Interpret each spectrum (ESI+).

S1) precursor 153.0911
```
56.965/24
67.055/12 (C5H7+ (loss of C4H6O2))
79.054/23 (C6H7+ (loss of C3H6O2))
81.070/18 (C6H9+ (loss of C3H4O2))
93.070/47 (C7H9+ (loss of C2H4O2))
95.049/100 (C6H7O+ (loss of C3H6O))
107.049/15 (C7H7O+ (loss of C2H6O))
107.086/55 (C8H11+ (loss of CH2O2))
109.065/21 (C7H9O+ (loss of C2H4O))
111.044/51 (C6H7O2+ (loss of C3H6))
111.081/36 (C7H11O+ (loss of C2H2O))
111.969/15
125.060/30 (C7H9O2+ (loss of C2H4))
130.010/11
135.081/24 (C9H11O+ (loss of H2O))
140.034/25
141.018/13
153.091/37 (C9H13O2+ (precursor))
```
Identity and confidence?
Ion formula C9H13O2+; adduct and structure open. tR 1.5 min.

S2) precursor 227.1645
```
69.034/21 (C4H5O+)
71.049/20 (C4H7O+)
86.096/21
93.070/21 (C7H9+)
95.086/16 (C7H11+)
99.044/29 (C5H7O2+)
107.086/18 (C8H11+)
109.065/23 (C7H9O+)
109.101/46 (C8H13+)
123.080/39 (C8H11O+)
125.096/100 (C8H13O+)
133.101/16
135.081/15
149.097/15
151.112/46 (C10H15O+ (loss of C3H8O2))
163.076/15
191.143/17 (C13H19O+ (loss of 2 H2O))
209.153/29 (C13H21O2+ (loss of H2O))
```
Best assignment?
The ion is best explained as C13H23O3+. tR 1.5 min.

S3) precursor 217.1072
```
57.034/10 (C3H5O+)
69.070/47 (C5H9+)
79.054/13 (C6H7+)
86.097/13
97.065/24 (C6H9O+)
99.044/13 (C5H7O2+)
115.075/7 (C6H11O2+)
125.060/16 (C7H9O2+ (loss of C3H8O3))
137.096/5 (C9H13O+ (loss of CH4O4))
141.055/5 (C7H9O3+ (loss of C3H8O2))
143.070/100 (C7H11O3+ (loss of C3H6O2))
155.107/5 (C9H15O2+ (loss of CH2O3))
158.060/18
161.081/23 (C7H13O4+ (loss of C3H4O))
165.091/11
183.102/36
199.096/5 (C10H15O4+ (loss of H2O))
217.107/40 (C10H17O5+ (precursor))
```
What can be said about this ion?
Formula only (level 4): ion C10H17O5+; adduct uncertain. tR 1.5 min.

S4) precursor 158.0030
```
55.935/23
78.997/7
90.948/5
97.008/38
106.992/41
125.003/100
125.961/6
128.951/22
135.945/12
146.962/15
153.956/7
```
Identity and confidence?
Not annotated. tR 1.5 min.

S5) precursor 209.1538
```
71.049/48 (C4H7O+)
93.070/43 (C7H9+)
99.044/73 (C5H7O2+)
107.086/47 (C8H11+)
109.065/55 (C7H9O+)
119.086/32 (C9H11+ (loss of C4H10O2))
121.101/31
123.080/100 (C8H11O+ (loss of C5H10O))
131.086/36
133.101/37
135.080/35 (C9H11O+ (loss of C4H10O))
145.101/31
149.060/50
149.097/61
151.076/38 (C9H11O2+ (loss of C4H10))
151.112/83 (C10H15O+ (loss of C3H6O))
163.075/37
191.106/39
```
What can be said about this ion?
Ion formula C13H21O2+; adduct and structure open. tR 1.5 min.

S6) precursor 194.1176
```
56.965/3
58.066/17
89.060/7
91.055/2 (C7H7+)
93.070/3 (C7H9+)
107.049/4 (C7H7O+ (loss of C4H9NO))
107.086/3 (C8H11+ (loss of C3H5NO2))
121.065/4 (C8H9O+ (loss of C3H7NO))
133.028/3
135.044/54 (C8H7O2+ (loss of C3H9N))
135.080/5 (C9H11O+ (loss of C2H5NO))
149.060/4 (C9H9O2+ (loss of C2H7N))
149.096/3
163.039/2
165.055/3
175.112/2
177.055/2
194.118/100 (C11H16NO2+ (precursor))
```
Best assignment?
Ion formula C11H16NO2+; adduct and structure open. tR 1.5 min.

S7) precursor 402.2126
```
81.070/8 (C6H9+)
84.081/5 (C5H10N+)
86.097/5 (C5H12N+)
102.092/5 (C5H12NO+)
123.117/28
145.050/21 (C6H9O4+)
162.076/6 (C6H12NO4+)
202.108/100 (C9H16NO4+)
203.111/5
228.123/5 (C11H18NO4+)
402.213/39 (C19H32NO8+ (precursor))
```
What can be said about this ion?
Ion C19H32NO8+, likely [M+H]+ of C19H31NO8; structure open. tR 1.5 min.
Possible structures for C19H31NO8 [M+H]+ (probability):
  CC1(C)CC(OC(=O)CCC(=O)O)CC(C)(C)N1CCOC(=O)CCC(=O)O (in silico) 0.22
  other 0.78

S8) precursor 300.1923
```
70.065/19 (C4H8N+)
86.097/37 (C5H12N+)
89.060/8
116.071/100 (C5H10NO2+)
125.060/5 (C7H9O2+)
133.086/5
149.060/5 (C9H9O2+)
151.039/6 (C8H7O3+)
157.134/40 (C8H17N2O+)
179.071/4
185.129/10 (C9H17N2O2+)
265.107/5
```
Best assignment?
Ion C14H26N3O4+, likely [M+H]+ of C14H25N3O4; structure open. Class: Carboxylic acids and derivatives. tR 1.6 min.
Possible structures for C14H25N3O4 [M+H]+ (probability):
  Ala-Ile-Pro, CCC(C)C(NC(=O)C(C)N)C(=O)N1CCCC1C(=O)O 0.11
  Ala-Leu-Pro, CC(C)CC(NC(=O)C(C)N)C(=O)N1CCCC1C(=O)O 0.09
  other 0.80

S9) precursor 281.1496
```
74.060/6 (C3H8NO+)
116.071/13 (C5H10NO2+)
120.081/100 (C8H10N+)
134.081/43 (C5H12NO3+)
144.066/8 (C6H10NO3+)
263.140/6 (C14H19N2O3+ (loss of H2O))
```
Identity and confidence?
Ion C14H21N2O4+, likely [M+H]+ of C14H20N2O4; structure open. Class: Carboxylic acids and derivatives. tR 1.6 min.
Possible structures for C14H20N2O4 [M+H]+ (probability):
  COC(=O)C(NC(=O)C(N)Cc1ccccc1)C(C)O (in silico) 0.21
  other 0.79

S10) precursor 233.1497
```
60.045/36 (C2H6NO+)
70.029/5
72.081/19 (C4H10N+)
73.084/10
86.097/70 (C5H12N+)
87.055/5 (C3H7N2O+)
132.102/6 (C6H14NO2+)
133.106/6
146.118/100 (C7H16NO2+ (loss of C3H5NO2))
173.129/44
215.140/4 (C10H19N2O3+ (loss of H2O))
233.150/13 (C10H21N2O4+ (precursor))
```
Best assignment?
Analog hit: Ser-Ile | CCC(C)C(NC(=O)C(N)CO)C(=O)O | [M+H]+ | delta +14.0157 | +CH2. 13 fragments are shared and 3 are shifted. Likely C10H20N2O4, observed as [M+H]+. Reads as one more CH2 (methylated form or homolog). Treat the relationship as a lead only. tR 1.6 min.

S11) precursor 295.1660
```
91.054/4 (C7H7+)
119.049/5 (C8H7O+)
120.081/5
134.097/40
136.076/100 (C8H10NO+)
137.079/5
139.076/7
167.071/5
295.162/9 (C15H23N2O4+ (precursor))
```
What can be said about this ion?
Formula C15H22N2O4, ion [M+H]+. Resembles H-Tyr-Leu-OH (c1(CC(N)C(=O)NC(CC(C)C)C(=O)O)ccc(O)cc1) but not peak for peak; possibly an isomer. The spectrum does not separate it from H-Tyr-Ile-OH (CCC(C)C(NC(=O)C(N)Cc1ccc(O)cc1)C(=O)O). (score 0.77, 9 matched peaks). tR 1.6 min.

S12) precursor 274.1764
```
83.061/50 (C4H7N2+)
84.045/34 (C4H6NO+)
86.097/63 (C5H12N+)
101.071/8 (C4H9N2O+)
129.066/16 (C5H9N2O2+)
146.118/41 (C7H16NO2+)
162.076/5 (C6H12NO4+)
196.145/31 (C10H18N3O+ (loss of C2H6O3))
197.129/78 (C10H17N2O2+ (loss of C2H7NO2))
198.132/4
225.124/10 (C11H17N2O3+ (loss of CH7NO))
239.091/4
256.166/100 (C12H22N3O3+ (loss of H2O))
257.148/30
```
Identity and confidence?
Ion C12H24N3O4+, likely [M+H]+ of C12H23N3O4; structure open. tR 1.6 min.
Possible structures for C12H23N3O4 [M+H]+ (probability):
  COC(=O)C(CC(C)C)NC(=O)C(N)CCC(N)=O (in silico) 0.18
  other 0.82

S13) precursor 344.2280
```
72.081/5
86.097/8
89.060/100 (C4H9O2+ (*CCOCCO))
116.071/7
130.086/6
133.086/61
177.112/14 (C8H17O4+ (*CCOCCOCCOCCO))
186.124/7
327.201/28 (C14H31O8+ (loss of NH3))
```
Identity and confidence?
Best structure, with high confidence: heptaethylene glycol, OCCOCCOCCOCCOCCOCCOCCO (C14H30O8, [M+NH4]+). tR 1.6 min.
Possible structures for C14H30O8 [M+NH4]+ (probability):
  heptaethylene glycol, OCCOCCOCCOCCOCCOCCOCCO 0.94
  other 0.06

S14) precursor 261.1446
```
69.070/9 (C5H9+)
71.049/13
86.097/100 (C5H12N+)
88.039/28 (C3H6NO2+)
95.049/5
110.024/6 (C5H4NO2+)
113.060/29
123.081/6
131.070/11
132.102/9 (C6H14NO2+)
141.102/23 (C7H13N2O+)
146.118/67 (C7H16NO2+)
156.102/6 (C8H14NO2+)
166.086/28 (C9H12NO2+ (loss of C2H9NO3))
183.113/13 (C9H15N2O2+ (loss of C2H6O3))
201.124/81 (C9H17N2O3+ (loss of C2H4O2))
226.108/16 (C11H16NO4+ (loss of H2O + NH3))
261.144/6 (C11H21N2O5+ (precursor))
```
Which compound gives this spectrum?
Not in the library, but it fragments like aspartylleucine (CC(C)CC(NC(=O)C(N)CC(=O)O)C(=O)O) offset by +14.0157 = +CH2. 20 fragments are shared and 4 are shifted. Formula C11H20N2O5, [M+H]+. The formula is firmer than the structure. tR 1.6 min.

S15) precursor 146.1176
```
69.034/11 (C4H5O+ (loss of C3H11NO))
85.028/6
86.097/100 (C5H12N+ (loss of C2H4O2))
103.039/5
119.086/7
122.019/29
123.964/6
124.015/11
```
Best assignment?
Ion formula C7H16NO2+; adduct and structure open. May be an in-source fragment. tR 1.7 min.

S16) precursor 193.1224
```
58.066/22
59.050/81 (C3H7O+)
69.034/11 (C4H5O+)
93.070/28 (C7H9+)
105.070/19 (C8H9+ (loss of C4H8O2))
107.086/15 (C8H11+ (loss of C4H6O2))
119.086/17 (C9H11+ (loss of C3H6O2))
123.081/11 (C8H11O+ (loss of C4H6O))
133.065/10 (C9H9O+ (loss of C3H8O))
133.101/35
135.044/66 (C8H7O2+ (loss of C4H10))
135.081/100 (C9H11O+ (loss of C3H6O))
147.080/16 (C10H11O+ (loss of C2H6O))
147.117/13
151.112/12 (C10H15O+ (loss of C2H2O))
165.055/13
175.112/26 (C12H15O+ (loss of H2O))
193.122/21 (C12H17O2+ (precursor))
```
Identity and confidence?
Ion formula C12H17O2+; adduct and structure open. tR 1.7 min.

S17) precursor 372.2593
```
70.065/35
72.081/26
86.097/43
87.044/19 (C4H7O2+)
89.060/80 (C4H9O2+)
99.044/10 (C5H7O2+)
103.039/100 (C4H7O3+)
116.071/23
130.086/23
133.086/62
147.065/14 (C6H11O4+)
177.112/17 (C8H17O4+)
259.129/18
273.112/11
301.070/10
319.117/14
327.202/46 (C14H31O8+ (loss of C2H7N))
337.091/10
```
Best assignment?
Ion formula C16H38NO8+; adduct and structure open. tR 1.7 min.

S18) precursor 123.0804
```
56.965/31
67.055/5 (C5H7+ (loss of C3H4O))
70.013/15
79.018/100 (C5H3O+ (loss of C3H8))
81.070/9 (C6H9+ (loss of C2H2O))
88.023/59
95.049/12 (C6H7O+ (loss of C2H4))
95.086/7 (C7H11+ (loss of CO))
123.081/11 (C8H11O+ (precursor))
```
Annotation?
Ion C8H11O+, likely [M+H]+ of C8H10O; structure open. tR 1.7 min.

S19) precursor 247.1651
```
56.050/6 (C3H6N+)
58.066/5 (C3H8N+)
74.060/58 (C3H8NO+)
84.045/8 (C4H6NO+)
86.097/51 (C5H12N+)
101.071/4 (C4H9N2O+)
146.118/100 (C7H16NO2+)
169.134/4 (C9H17N2O+ (loss of C2H6O3))
187.144/25 (C9H19N2O2+ (loss of C2H4O2))
229.155/4 (C11H21N2O3+ (loss of H2O))
247.165/15 (C11H23N2O4+ (precursor))
```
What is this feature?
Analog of Thr-Ile (CCC(C)C(NC(=O)C(N)C(C)O)C(=O)O); mass difference +14.0157, +CH2. (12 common, 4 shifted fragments) Ion C11H23N2O4+, neutral C11H22N2O4. Probably one more CH2 (methylated form or homolog); the site is not known. The link is tentative. tR 1.7 min.

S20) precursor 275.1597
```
58.066/5 (C3H8N+)
69.070/6 (C5H9+)
74.060/7 (C3H8NO+)
84.045/39 (C4H6NO+)
86.097/67 (C5H12N+)
95.049/6 (C6H7O+)
99.044/8 (C5H7O2+)
102.055/6 (C4H8NO2+)
129.066/18 (C5H9N2O2+)
146.118/48 (C7H16NO2+)
153.091/10 (C9H13O2+)
197.129/100 (C10H17N2O2+ (loss of C2H6O3))
198.132/5
211.132/8
225.124/13 (C11H17N2O3+ (loss of CH6O2))
241.107/7
257.150/31 (C12H21N2O4+ (loss of H2O))
```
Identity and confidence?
Ion C12H23N2O5+, likely [M+H]+ of C12H22N2O5; structure open. tR 1.7 min.
Possible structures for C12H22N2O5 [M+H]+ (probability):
  COC(=O)C(CC(C)C)NC(=O)C(N)CCC(=O)O (in silico) 0.18
  other 0.82

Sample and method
Source given for the study: environmental samples
MS platform: Q Exactive
Preparation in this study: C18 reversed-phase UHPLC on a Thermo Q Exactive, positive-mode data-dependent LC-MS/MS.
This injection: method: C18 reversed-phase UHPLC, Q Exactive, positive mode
Data set: EMP 500 Metabolomics
